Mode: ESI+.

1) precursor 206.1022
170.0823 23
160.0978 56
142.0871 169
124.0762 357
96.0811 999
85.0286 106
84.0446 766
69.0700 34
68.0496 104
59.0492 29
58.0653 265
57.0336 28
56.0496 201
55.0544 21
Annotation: C8H16NO5+; most likely C8H15NO5 as [M+H]+. No structure assigned. Likely class: Carboxylic acids and derivatives. Estimated probability 1.00. Observed at 53 s.
Possible structures for C8H15NO5 [M+H]+ (probability): 0.19 2-(2-hydroxypropylamino)pentanedioic acid, CC(O)CNC(CCC(=O)O)C(=O)O | 0.81 something else
Fragment ions: 124.0762 C7H10NO+ loss of CH6O4 | 96.0811 C6H10N+ | 85.0286 C4H5O2+ | 84.0446 C4H6NO+ | 68.0496 C4H6N+ | 58.0653 C3H8N+ | 56.0496 C3H6N+

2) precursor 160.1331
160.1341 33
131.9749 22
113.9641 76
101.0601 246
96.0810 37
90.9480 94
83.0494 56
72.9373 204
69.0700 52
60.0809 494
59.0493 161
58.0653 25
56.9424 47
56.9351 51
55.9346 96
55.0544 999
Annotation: Ion formula C8H18NO2+; adduct and structure open. Estimated probability 1.00. Observed at 54 s.
Fragment ions: 160.1341 C8H18NO2+ precursor | 101.0601 C5H9O2+ loss of C3H9N | 83.0494 C5H7O+ loss of C3H11NO | 69.0700 C5H9+ loss of C3H9NO2 | 60.0809 C3H10N+ | 59.0493 C3H7O+ | 55.0544 C4H7+

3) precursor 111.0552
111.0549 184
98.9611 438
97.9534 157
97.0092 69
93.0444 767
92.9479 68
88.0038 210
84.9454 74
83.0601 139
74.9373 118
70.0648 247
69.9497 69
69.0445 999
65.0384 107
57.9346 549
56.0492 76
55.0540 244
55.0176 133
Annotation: C5H7N2O+; most likely C5H6N2O as [M+H]+. No structure assigned. Estimated probability 0.97. Observed at 54 s.
Possible structures for C5H6N2O [M+H]+ (probability): 0.17 1-(1H-pyrazol-5-yl)ethanone, CC(=O)c1ccn[nH]1 | 0.12 1-(1H-imidazol-5-yl)ethanone, CC(=O)c1cnc[nH]1 | 0.71 something else
Fragment ions: 111.0549 C5H7N2O+ precursor | 93.0444 C5H5N2+ loss of H2O | 83.0601 C4H7N2+ loss of CO | 69.0445 C3H5N2+ loss of C2H2O | 56.0492 C3H6N+ loss of C2HNO | 55.0540 C4H7+ loss of CN2O | 55.0176 C3H3O+ loss of C2H4N2

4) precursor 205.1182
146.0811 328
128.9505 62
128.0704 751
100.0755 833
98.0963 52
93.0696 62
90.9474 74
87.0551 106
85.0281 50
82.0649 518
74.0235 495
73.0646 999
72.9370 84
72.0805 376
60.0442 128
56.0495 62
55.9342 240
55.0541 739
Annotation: C8H17N2O4+; most likely C8H16N2O4 as [M+H]+. No structure assigned. Estimated probability 0.99. Observed at 55 s.
Possible structures for C8H16N2O4 [M+H]+ (probability): 0.16 4-amino-2-(4-hydroxybutylamino)-4-oxobutanoic acid, NC(=O)CC(NCCCCO)C(=O)O | 0.14 CC(O)C(C)NC(CC(N)=O)C(=O)O (in silico) | 0.70 something else
Fragment ions: 146.0811 C6H12NO3+ loss of C2H5NO | 128.0704 C6H10NO2+ loss of C2H7NO2 | 100.0755 C5H10NO+ | 98.0963 C6H12N+ | 93.0696 C7H9+ | 87.0551 C3H7N2O+ | 85.0281 C4H5O2+ | 82.0649 C5H8N+ | 74.0235 C2H4NO2+ | 73.0646 C4H9O+ | 72.0805 C4H10N+ | 60.0442 C2H6NO+ | 56.0495 C3H6N+ | 55.0541 C4H7+

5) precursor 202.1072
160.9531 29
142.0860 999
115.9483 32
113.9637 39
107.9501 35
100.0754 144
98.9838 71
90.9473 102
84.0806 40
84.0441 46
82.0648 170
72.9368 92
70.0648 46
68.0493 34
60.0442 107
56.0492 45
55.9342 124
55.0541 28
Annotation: C9H16NO4+; most likely C9H15NO4 as [M+H]+. No structure assigned. Estimated probability 0.94. Observed at 55 s.
Fragment ions: 142.0860 C7H12NO2+ loss of C2H4O2 | 100.0754 C5H10NO+ | 84.0806 C5H10N+ | 84.0441 C4H6NO+ | 82.0648 C5H8N+ | 70.0648 C4H8N+ | 60.0442 C2H6NO+ | 56.0492 C3H6N+

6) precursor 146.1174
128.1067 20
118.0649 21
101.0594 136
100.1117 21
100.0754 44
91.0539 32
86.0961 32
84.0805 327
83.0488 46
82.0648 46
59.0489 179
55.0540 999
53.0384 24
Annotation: Ion formula C7H16NO2+; adduct and structure open. Estimated probability 1.00. Observed at 55 s.
Fragment ions: 101.0594 C5H9O2+ loss of C2H7N | 100.0754 C5H10NO+ loss of C2H6O | 84.0805 C5H10N+ loss of C2H6O2 | 83.0488 C5H7O+ loss of C2H9NO | 82.0648 C5H8N+ loss of C2H8O2 | 59.0489 C3H7O+ loss of C4H9NO | 55.0540 C4H7+ loss of C3H9NO2

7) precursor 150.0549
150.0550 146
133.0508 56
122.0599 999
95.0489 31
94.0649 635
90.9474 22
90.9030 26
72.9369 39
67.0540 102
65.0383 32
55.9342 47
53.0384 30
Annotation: Ion formula C8H8NO2+; adduct and structure open. Likely class: Pyridines and derivatives. Estimated probability 1.00. Observed at 55 s.
Fragment ions: 150.0550 C8H8NO2+ precursor | 122.0599 C7H8NO+ loss of CO | 94.0649 C6H8N+ loss of C2O2 | 67.0540 C5H7+ loss of C3HNO2

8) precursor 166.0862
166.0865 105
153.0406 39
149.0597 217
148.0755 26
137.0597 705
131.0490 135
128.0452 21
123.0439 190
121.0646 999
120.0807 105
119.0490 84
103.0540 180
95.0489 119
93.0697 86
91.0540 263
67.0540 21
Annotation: Ion formula C9H12NO2+; adduct and structure open. Estimated probability 1.00. Observed at 57 s.
Fragment ions: 166.0865 C9H12NO2+ precursor | 149.0597 C9H9O2+ loss of NH3 | 137.0597 C8H9O2+ loss of CH3N | 131.0490 C9H7O+ loss of H2O + NH3 | 123.0439 C7H7O2+ loss of C2H5N | 121.0646 C8H9O+ loss of CH3NO | 120.0807 C8H10N+ loss of CH2O2 | 119.0490 C8H7O+ loss of CH5NO | 103.0540 C8H7+ loss of CH5NO2 | 95.0489 C6H7O+ loss of C3H5NO | 93.0697 C7H9+ loss of C2H3NO2 | 91.0540 C7H7+ loss of C2H5NO2

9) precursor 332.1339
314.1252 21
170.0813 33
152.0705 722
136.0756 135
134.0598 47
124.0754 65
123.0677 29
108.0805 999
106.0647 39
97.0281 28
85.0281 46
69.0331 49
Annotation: Ion formula C14H22NO8+; adduct and structure open. Estimated probability 1.00. Observed at 57 s.
Fragment ions: 152.0705 C8H10NO2+ | 136.0756 C8H10NO+ | 134.0598 C8H8NO+ | 124.0754 C7H10NO+ | 108.0805 C7H10N+ | 85.0281 C4H5O2+ | 69.0331 C4H5O+

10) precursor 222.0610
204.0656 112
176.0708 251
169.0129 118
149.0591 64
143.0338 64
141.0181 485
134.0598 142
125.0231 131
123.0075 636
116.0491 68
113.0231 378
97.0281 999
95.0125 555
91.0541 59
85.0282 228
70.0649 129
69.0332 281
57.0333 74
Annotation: C7H12NO7+; most likely C7H8O7 as [M+NH4]+. No structure assigned. Estimated probability 0.98. Observed at 59 s.
Fragment ions: 169.0129 C7H5O5+ loss of 2 H2O + NH3 | 143.0338 C6H7O4+ loss of CH5NO3 | 141.0181 C6H5O4+ loss of CH7NO3 | 125.0231 C6H5O3+ loss of CH7NO4 | 113.0231 C5H5O3+ | 97.0281 C5H5O2+ | 95.0125 C5H3O2+ | 85.0282 C4H5O2+ | 69.0332 C4H5O+ | 57.0333 C3H5O+

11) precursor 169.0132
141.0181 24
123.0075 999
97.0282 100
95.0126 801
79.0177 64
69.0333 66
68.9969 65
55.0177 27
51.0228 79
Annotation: Ion formula C7H5O5+; adduct and structure open. Estimated probability 1.00. Observed at 59 s.
Fragment ions: 97.0282 C5H5O2+ loss of C2O3 | 95.0126 C5H3O2+ loss of C2H2O3 | 79.0177 C5H3O+ loss of C2H2O4 | 69.0333 C4H5O+ loss of C3O4 | 68.9969 C3HO2+ | 51.0228 C4H3+

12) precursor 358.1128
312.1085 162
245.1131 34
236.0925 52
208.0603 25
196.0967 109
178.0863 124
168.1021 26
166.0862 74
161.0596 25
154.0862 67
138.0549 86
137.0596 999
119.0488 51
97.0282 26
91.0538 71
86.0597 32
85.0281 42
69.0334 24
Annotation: Ion formula probably C15H20NO9+. Another ion of the same compound would help confirm this. Estimated probability 0.65. Observed at 60 s.
Fragment ions: 312.1085 C14H18NO7+ loss of CH2O2 | 196.0967 C10H14NO3+ | 178.0863 C10H12NO2+ | 166.0862 C9H12NO2+ | 154.0862 C8H12NO2+ | 138.0549 C7H8NO2+ | 137.0596 C8H9O2+ | 119.0488 C8H7O+ | 91.0538 C7H7+ | 85.0281 C4H5O2+

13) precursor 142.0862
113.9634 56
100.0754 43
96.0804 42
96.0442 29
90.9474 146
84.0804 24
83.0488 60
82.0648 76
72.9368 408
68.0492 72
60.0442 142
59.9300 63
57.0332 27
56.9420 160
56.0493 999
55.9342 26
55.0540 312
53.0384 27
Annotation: Ion formula C7H12NO2+; adduct and structure open. May be an in-source fragment. Estimated probability 1.00. Observed at 60 s.
Fragment ions: 100.0754 C5H10NO+ loss of C2H2O | 96.0804 C6H10N+ loss of CH2O2 | 83.0488 C5H7O+ loss of C2H5NO | 82.0648 C5H8N+ loss of C2H4O2 | 68.0492 C4H6N+ loss of C3H6O2 | 60.0442 C2H6NO+ loss of C5H6O | 56.0493 C3H6N+ loss of C4H6O2 | 55.0540 C4H7+ loss of C3H5NO2

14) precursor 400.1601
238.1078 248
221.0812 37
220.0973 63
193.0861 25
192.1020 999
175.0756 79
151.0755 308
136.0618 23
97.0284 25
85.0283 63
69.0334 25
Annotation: Ion formula C18H26NO9+; adduct and structure open. Estimated probability 0.97. Observed at 60 s.
Fragment ions: 238.1078 C12H16NO4+ | 220.0973 C12H14NO3+ | 192.1020 C11H14NO2+ | 175.0756 C11H11O2+ | 151.0755 C9H11O2+ | 85.0283 C4H5O2+

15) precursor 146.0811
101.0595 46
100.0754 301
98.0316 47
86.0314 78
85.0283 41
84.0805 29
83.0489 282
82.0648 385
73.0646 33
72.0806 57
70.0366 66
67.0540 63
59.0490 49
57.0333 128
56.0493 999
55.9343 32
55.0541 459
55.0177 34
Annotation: Level 3: related to the [M+H]+ ion of Pipecolic acid, O=C(O)C1CCCCN1, with +O (+15.9949 Da). Formula C6H11NO3, [M+H]+. Treat the relationship as a lead only. Observed at 61 s.
Fragment ions: 100.0754 C5H10NO+ loss of CH2O2 | 84.0805 C5H10N+ loss of CH2O3 | 83.0489 C5H7O+ loss of CH5NO2 | 82.0648 C5H8N+ loss of CH2O2 + H2O | 73.0646 C4H9O+ loss of C2H3NO2 | 67.0540 C5H7+ loss of CH5NO3 | 57.0333 C3H5O+ loss of C3H7NO2 | 56.0493 C3H6N+ loss of C3H6O3 | 55.0541 C4H7+ loss of C2H5NO3

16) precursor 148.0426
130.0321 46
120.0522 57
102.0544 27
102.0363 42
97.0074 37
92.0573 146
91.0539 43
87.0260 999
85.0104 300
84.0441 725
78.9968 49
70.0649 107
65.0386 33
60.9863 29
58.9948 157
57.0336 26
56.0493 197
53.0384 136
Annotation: Ion formula C5H10NO2S+; adduct and structure open. Estimated probability 0.95. Observed at 61 s.
Fragment ions: 130.0321 C5H8NOS+ loss of H2O | 102.0363 C4H8NS+ loss of CH2O2 | 87.0260 C4H7S+ loss of CH3NO2 | 85.0104 C4H5S+ loss of CH5NO2 | 84.0441 C4H6NO+ loss of CH4OS | 70.0649 C4H8N+ loss of CH2O2S | 58.9948 C2H3S+ loss of C3H7NO2 | 56.0493 C3H6N+ loss of C2H4O2S | 53.0384 C4H5+ loss of CH5NO2S

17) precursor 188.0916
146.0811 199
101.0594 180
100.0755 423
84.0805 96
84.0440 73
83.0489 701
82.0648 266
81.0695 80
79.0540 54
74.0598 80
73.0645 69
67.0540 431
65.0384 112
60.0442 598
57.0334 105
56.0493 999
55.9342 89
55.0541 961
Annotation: Ion formula C8H14NO4+; adduct and structure open. Estimated probability 1.00. Observed at 61 s.
Fragment ions: 146.0811 C6H12NO3+ loss of C2H2O | 101.0594 C5H9O2+ loss of C3H5NO2 | 100.0755 C5H10NO+ loss of C3H4O3 | 84.0805 C5H10N+ | 84.0440 C4H6NO+ | 83.0489 C5H7O+ | 82.0648 C5H8N+ | 81.0695 C6H9+ | 79.0540 C6H7+ | 74.0598 C3H8NO+ | 73.0645 C4H9O+ | 67.0540 C5H7+ | 65.0384 C5H5+ | 60.0442 C2H6NO+ | 57.0334 C3H5O+ | 56.0493 C3H6N+ | 55.0541 C4H7+

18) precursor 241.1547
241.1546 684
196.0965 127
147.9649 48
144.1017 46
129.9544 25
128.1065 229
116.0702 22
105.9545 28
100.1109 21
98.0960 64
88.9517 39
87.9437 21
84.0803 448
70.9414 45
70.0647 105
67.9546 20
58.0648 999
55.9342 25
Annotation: Ion formula C12H21N2O3+; adduct and structure open. Estimated probability 1.00. Observed at 62 s.
Possible structures (probability): 0.30 N,N-dimethyl-prolyl-proline, C[N+]1(C)CCCC1C(=O)N1CCCC1C(=O)O as [M]+ | 0.03 CN(C)CCC=CC(=O)N1CCCC1C(=O)O as [M+H]+ (in silico) | 0.67 something else
Fragment ions: 241.1546 C12H21N2O3+ precursor | 196.0965 C10H14NO3+ loss of C2H7N | 144.1017 C7H14NO2+ loss of C5H7NO | 128.1065 C7H14NO+ | 98.0960 C6H12N+ | 84.0803 C5H10N+ | 70.0647 C4H8N+ | 58.0648 C3H8N+

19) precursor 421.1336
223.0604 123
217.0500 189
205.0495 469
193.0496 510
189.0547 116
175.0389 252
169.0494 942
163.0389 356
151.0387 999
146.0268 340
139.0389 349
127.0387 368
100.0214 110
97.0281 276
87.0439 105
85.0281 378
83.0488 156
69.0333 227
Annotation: Ion formula C17H25O12+; adduct and structure open. Estimated probability 0.99. Observed at 69 s.
Fragment ions: 223.0604 C11H11O5+ | 217.0500 C12H9O4+ | 205.0495 C11H9O4+ | 193.0496 C10H9O4+ | 189.0547 C11H9O3+ | 175.0389 C10H7O3+ | 169.0494 C8H9O4+ | 163.0389 C9H7O3+ | 151.0387 C8H7O3+ | 139.0389 C7H7O3+ | 127.0387 C6H7O3+ | 97.0281 C5H5O2+ | 87.0439 C4H7O2+ | 85.0281 C4H5O2+ | 83.0488 C5H7O+ | 69.0333 C4H5O+

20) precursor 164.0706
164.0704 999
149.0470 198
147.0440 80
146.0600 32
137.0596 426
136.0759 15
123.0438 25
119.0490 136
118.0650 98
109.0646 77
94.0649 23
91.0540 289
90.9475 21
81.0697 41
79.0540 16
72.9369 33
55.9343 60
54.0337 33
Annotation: Ion formula C9H10NO2+; adduct and structure open. Estimated probability 0.99. Observed at 70 s.
Fragment ions: 164.0704 C9H10NO2+ precursor | 149.0470 C8H7NO2+• | 147.0440 C9H7O2+ loss of NH3 | 146.0600 C9H8NO+ loss of H2O | 137.0596 C8H9O2+ loss of HCN | 123.0438 C7H7O2+ loss of C2H3N | 119.0490 C8H7O+ loss of CH3NO | 118.0650 C8H8N+ loss of CH2O2 | 109.0646 C7H9O+ loss of C2HNO | 94.0649 C6H8N+ loss of C3H2O2 | 91.0540 C7H7+ loss of C2H3NO2 | 81.0697 C6H9+ loss of C3HNO2 | 54.0337 C3H4N+

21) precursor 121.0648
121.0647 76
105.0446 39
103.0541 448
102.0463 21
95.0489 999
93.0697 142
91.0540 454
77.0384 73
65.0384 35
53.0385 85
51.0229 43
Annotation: Ion formula C8H9O+; adduct and structure open. Estimated probability 1.00. Observed at 71 s.
Fragment ions: 121.0647 C8H9O+ precursor | 103.0541 C8H7+ loss of H2O | 95.0489 C6H7O+ loss of C2H2 | 93.0697 C7H9+ loss of CO | 91.0540 C7H7+ loss of CH2O | 77.0384 C6H5+ loss of C2H4O | 53.0385 C4H5+ loss of C4H4O | 51.0229 C4H3+ loss of C4H6O

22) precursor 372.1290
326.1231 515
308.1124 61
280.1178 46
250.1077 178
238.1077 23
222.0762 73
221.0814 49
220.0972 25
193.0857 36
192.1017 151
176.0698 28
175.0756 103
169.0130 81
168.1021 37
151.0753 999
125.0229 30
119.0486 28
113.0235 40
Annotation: Ion formula C16H22NO9+; adduct and structure open. Estimated probability 0.99. Observed at 72 s.
Fragment ions: 326.1231 C15H20NO7+ loss of CH2O2 | 308.1124 C15H18NO6+ loss of CH2O2 + H2O | 280.1178 C14H18NO5+ loss of C2H4O4 | 250.1077 C13H16NO4+ | 222.0762 C11H12NO4+ | 221.0814 C12H13O4+ | 192.1017 C11H14NO2+ | 175.0756 C11H11O2+ | 169.0130 C7H5O5+ | 151.0753 C9H11O2+

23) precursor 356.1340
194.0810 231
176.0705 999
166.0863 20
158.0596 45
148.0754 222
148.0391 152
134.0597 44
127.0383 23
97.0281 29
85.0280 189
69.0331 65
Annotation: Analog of 3-[4-[(2S,3R,4S,5S,6R)-3,4,5-trihydroxy-6-(hydroxymethyl)oxan-2-yl]oxyphenyl]prop-2-enoic acid (O=C(O)C=Cc1ccc(OC2OC(CO)C(O)C(O)C2O)cc1); mass difference +29.0265, +CH3N. That gives C16H21NO8 ([M+H]+). The scaffold is a hypothesis. Observed at 73 s.
Fragment ions: 194.0810 C10H12NO3+ | 176.0705 C10H10NO2+ | 148.0754 C9H10NO+ | 148.0391 C8H6NO2+ | 127.0383 C6H7O3+ | 97.0281 C5H5O2+ | 85.0280 C4H5O2+

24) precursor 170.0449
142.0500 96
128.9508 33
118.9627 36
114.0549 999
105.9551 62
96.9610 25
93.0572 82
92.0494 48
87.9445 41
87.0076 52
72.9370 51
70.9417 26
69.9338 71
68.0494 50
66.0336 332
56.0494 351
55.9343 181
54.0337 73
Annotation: Ion formula C7H8NO4+; adduct and structure open. Estimated probability 0.97. Observed at 73 s.
Fragment ions: 142.0500 C6H8NO3+ loss of CO | 114.0549 C5H8NO2+ loss of C2O2 | 92.0494 C6H6N+ loss of CH2O4 | 87.0076 C3H3O3+ loss of C4H5NO | 68.0494 C4H6N+ | 66.0336 C4H4N+ | 56.0494 C3H6N+ | 54.0337 C3H4N+

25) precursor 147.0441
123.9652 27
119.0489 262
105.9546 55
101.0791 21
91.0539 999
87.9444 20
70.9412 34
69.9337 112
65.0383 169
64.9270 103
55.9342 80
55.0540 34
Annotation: Ion formula C9H7O2+; adduct and structure open. Estimated probability 1.00. Observed at 75 s.
Fragment ions: 119.0489 C8H7O+ loss of CO | 91.0539 C7H7+ loss of C2O2 | 65.0383 C5H5+ loss of C4H2O2

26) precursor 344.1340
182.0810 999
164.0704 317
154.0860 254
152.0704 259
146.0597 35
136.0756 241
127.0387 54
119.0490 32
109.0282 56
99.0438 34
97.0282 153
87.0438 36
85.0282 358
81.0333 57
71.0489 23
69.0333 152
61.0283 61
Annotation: Ion formula C15H22NO8+; adduct and structure open. Estimated probability 1.00. Observed at 76 s.
Fragment ions: 182.0810 C9H12NO3+ | 164.0704 C9H10NO2+ | 154.0860 C8H12NO2+ | 152.0704 C8H10NO2+ | 136.0756 C8H10NO+ | 127.0387 C6H7O3+ | 109.0282 C6H5O2+ | 97.0282 C5H5O2+ | 85.0282 C4H5O2+ | 81.0333 C5H5O+ | 69.0333 C4H5O+ | 61.0283 C2H5O2+

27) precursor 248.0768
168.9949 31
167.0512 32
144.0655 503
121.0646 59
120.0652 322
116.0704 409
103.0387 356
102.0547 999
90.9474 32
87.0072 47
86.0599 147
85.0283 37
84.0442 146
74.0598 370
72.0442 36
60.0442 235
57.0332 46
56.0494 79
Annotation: C9H14NO7+; most likely C9H13NO7 as [M+H]+. No structure assigned. Estimated probability 0.85. Observed at 78 s.
Fragment ions: 144.0655 C6H10NO3+ | 121.0646 C8H9O+ | 120.0652 C4H10NO3+ | 116.0704 C5H10NO2+ | 103.0387 C4H7O3+ | 102.0547 C4H8NO2+ | 87.0072 C3H3O3+ | 86.0599 C4H8NO+ | 84.0442 C4H6NO+ | 74.0598 C3H8NO+ | 60.0442 C2H6NO+ | 57.0332 C3H5O+ | 56.0494 C3H6N+

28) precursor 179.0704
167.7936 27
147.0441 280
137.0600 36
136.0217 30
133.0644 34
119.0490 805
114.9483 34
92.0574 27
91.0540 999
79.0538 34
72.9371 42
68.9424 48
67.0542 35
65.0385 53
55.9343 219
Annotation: Ion formula C10H11O3+; adduct and structure open. Estimated probability 1.00. Observed at 79 s.
Possible structures for C10H10O3 [M+H]+ (probability): 0.06 Coniferyl aldehyde, COc1cc(C=CC=O)ccc1O | 0.05 CC=CC1=CC(=O)C(OC)=CC1=O (in silico) | 0.89 something else
Fragment ions: 147.0441 C9H7O2+ loss of CH4O | 119.0490 C8H7O+ loss of C2H4O2 | 91.0540 C7H7+ loss of C3H4O3 | 65.0385 C5H5+

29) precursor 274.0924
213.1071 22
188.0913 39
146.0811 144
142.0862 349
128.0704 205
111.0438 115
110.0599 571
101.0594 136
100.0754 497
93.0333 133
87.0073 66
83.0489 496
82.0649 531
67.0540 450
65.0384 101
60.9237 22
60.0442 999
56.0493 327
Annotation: Ion formula probably C11H16NO7+. Estimated probability 0.50. Observed at 79 s.
Fragment ions: 146.0811 C6H12NO3+ | 142.0862 C7H12NO2+ | 128.0704 C6H10NO2+ | 111.0438 C6H7O2+ | 110.0599 C6H8NO+ | 101.0594 C5H9O2+ | 100.0754 C5H10NO+ | 93.0333 C6H5O+ | 87.0073 C3H3O3+ | 83.0489 C5H7O+ | 82.0649 C5H8N+ | 67.0540 C5H7+ | 65.0384 C5H5+ | 60.0442 C2H6NO+ | 56.0493 C3H6N+

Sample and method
Source: Piper
Mass spectrometer: Orbitrap ID-X
Preparation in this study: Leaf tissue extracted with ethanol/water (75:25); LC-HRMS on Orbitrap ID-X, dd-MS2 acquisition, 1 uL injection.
This injection: extract: ethanol/water 75:25; material: leaf; method: LC-HRMS Orbitrap ID-X, dd-MS2, 1 uL injection
Study: Piper Plants LC-HRMS Screening
Tags: Piper, Plants, DDA Acquisition, Alkaloids
MassIVE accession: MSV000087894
